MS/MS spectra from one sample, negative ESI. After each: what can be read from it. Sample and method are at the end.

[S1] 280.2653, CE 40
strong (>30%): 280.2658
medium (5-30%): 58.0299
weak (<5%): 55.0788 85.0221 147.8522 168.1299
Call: The ion is C18H34NO-. Confidence 0.92. Elutes at 899 s.
Assigned peaks: 280.2658 = precursor; 58.0299 = C2H4NO-

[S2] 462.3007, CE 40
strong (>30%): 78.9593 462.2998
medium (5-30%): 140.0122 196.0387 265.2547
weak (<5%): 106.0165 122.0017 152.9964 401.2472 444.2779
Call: Ion C23H45NO6P-, likely [M-H]- of C23H46NO6P; structure open. Confidence 1.00. Elutes at 901 s.
Assigned peaks: 462.2998 = precursor; 265.2547 = C18H33O- loss of C5H12NO5P; 196.0387 = C5H11NO5P-; 140.0122 = C2H7NO4P-; 78.9593 = O3P-

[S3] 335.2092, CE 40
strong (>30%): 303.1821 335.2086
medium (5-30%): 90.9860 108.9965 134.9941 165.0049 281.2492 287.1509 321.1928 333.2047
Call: Unknown. Elutes at 908 s.

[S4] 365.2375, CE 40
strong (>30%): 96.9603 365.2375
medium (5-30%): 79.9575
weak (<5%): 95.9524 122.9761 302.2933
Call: Ion C18H37O5S-, likely [M-H]- of C18H38O5S; structure open. Likely class: Organic sulfuric acids and derivatives. Confidence 0.98. Elutes at 913 s.
Candidates for C18H38O5S [M-H]-, with the chance of each: 2-hexadecoxyethyl hydrogen sulfate, CCCCCCCCCCCCCCCCOCCOS(=O)(=O)O 0.48; other 0.52
Assigned peaks: 365.2375 = precursor; 96.9603 = HO4S-

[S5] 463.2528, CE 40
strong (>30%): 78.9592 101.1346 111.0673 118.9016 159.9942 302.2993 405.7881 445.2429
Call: No confident match or formula. Elutes at 913 s.

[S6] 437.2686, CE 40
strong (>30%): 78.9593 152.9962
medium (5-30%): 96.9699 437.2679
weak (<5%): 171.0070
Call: [M-H]- of LPA 18:0, C21H43O7P; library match, given at the level the spectrum supports. The spectrum gives chain length, not branching or attachment site. Elutes at 918 s.
Assigned peaks: 437.2679 = precursor; 171.0070 = C3H8O6P-; 152.9962 = C3H6O5P-; 96.9699 = H2O4P-; 78.9593 = O3P-

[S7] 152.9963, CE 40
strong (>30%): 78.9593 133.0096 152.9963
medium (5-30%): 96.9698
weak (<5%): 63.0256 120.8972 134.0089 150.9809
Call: The ion is C3H6O5P-. Confidence 0.99. Elutes at 918 s.
Assigned peaks: 152.9963 = precursor; 96.9698 = H2O4P- loss of C3H4O; 78.9593 = O3P- loss of C3H6O2

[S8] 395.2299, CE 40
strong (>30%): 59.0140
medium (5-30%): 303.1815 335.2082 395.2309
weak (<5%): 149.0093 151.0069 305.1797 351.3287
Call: Best ion formula, uncertain: C18H35O9-. Another ion of the same compound would help confirm this. Confidence 0.76. Elutes at 924 s.
Assigned peaks: 395.2309 = precursor; 335.2082 = C16H31O7- loss of C2H4O2; 303.1815 = C15H27O6- loss of C3H8O3; 59.0140 = C2H3O2-

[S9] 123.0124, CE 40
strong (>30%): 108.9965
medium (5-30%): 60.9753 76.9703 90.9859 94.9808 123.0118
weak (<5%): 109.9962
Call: Best ion formula, uncertain: C3H7O3S-. Confidence 0.63. Elutes at 926 s.
Assigned peaks: 123.0118 = precursor; 108.9965 = C2H5O3S- loss of CH2; 94.9808 = CH3O3S- loss of C2H4; 90.9859 = C2H3O2S- loss of CH4O; 76.9703 = CHO2S- loss of C2H6O; 60.9753 = CHOS- loss of C2H6O2

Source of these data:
MS platform: Thermo Q Exactive HF hybrid Orbitrap
Preparation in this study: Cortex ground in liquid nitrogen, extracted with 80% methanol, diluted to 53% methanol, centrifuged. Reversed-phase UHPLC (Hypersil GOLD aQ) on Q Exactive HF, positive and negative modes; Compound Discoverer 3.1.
Sample: run type: pooled QC; chromatography: Reversed phase; Thermo Hypersil GOLD aQ (100 x 2.1mm,1.9um); material: Brain cortex
Dataset: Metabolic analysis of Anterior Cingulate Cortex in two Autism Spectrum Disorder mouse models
